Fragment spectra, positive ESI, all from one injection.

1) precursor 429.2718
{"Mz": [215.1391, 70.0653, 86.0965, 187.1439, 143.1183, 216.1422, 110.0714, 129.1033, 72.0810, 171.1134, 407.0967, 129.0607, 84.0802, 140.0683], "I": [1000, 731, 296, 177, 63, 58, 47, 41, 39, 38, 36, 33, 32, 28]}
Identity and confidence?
The ion is C20H37N4O6+. Class: Polypeptides. RT = 159 s.
Assigned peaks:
70.0653 C4H8N+
86.0965 C5H12N+
110.0714 C5H8N3+
143.1183 C7H15N2O+
187.1439 C9H19N2O2+
215.1391 C10H19N2O3+

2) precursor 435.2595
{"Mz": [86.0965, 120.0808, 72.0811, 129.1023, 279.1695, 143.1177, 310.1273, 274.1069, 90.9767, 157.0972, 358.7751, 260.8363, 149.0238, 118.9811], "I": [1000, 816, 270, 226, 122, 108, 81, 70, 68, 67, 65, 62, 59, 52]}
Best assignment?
Ion C22H35N4O5+, likely [M+H]+ of C22H34N4O5; structure open. Class: Polypeptides. RT = 200 s.
Assigned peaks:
72.0811 C4H10N+
86.0965 C5H12N+
120.0808 C8H10N+
129.1023 C6H13N2O+
143.1177 C7H15N2O+
149.0238 C8H5O3+
157.0972 C7H13N2O2+
274.1069 C15H16NO4+ (loss of C7H19N3O)
279.1695 C15H23N2O3+ (loss of C7H12N2O2)
Candidates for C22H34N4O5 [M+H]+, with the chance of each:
CC(C)CC(NC(=O)CNC(=O)C(N)C(C)C)C(=O)NC(Cc1ccccc1)C(=O)O (in silico) 14%
none of these 86%

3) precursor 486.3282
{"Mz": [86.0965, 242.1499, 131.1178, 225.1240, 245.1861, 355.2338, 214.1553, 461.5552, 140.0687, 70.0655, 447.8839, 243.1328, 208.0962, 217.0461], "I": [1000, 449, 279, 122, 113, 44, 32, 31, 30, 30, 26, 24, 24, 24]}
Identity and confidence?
Ion C23H44N5O6+, likely [M+H]+ of C23H43N5O6; structure open. RT = 203 s.
Assigned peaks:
86.0965 C5H12N+
131.1178 C6H15N2O+
225.1240 C11H17N2O3+
242.1499 C11H20N3O3+
245.1861 C12H25N2O3+
355.2338 C17H31N4O4+ (loss of C6H13NO2)

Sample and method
Organism or sample type: Mus musculus
Mass spectrometer: Q Exactive
Preparation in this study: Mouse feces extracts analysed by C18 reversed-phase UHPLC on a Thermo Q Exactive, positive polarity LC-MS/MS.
Material: feces
Medium: high-fat diet
Genotype: wild type
Study: SEED - Fpr1
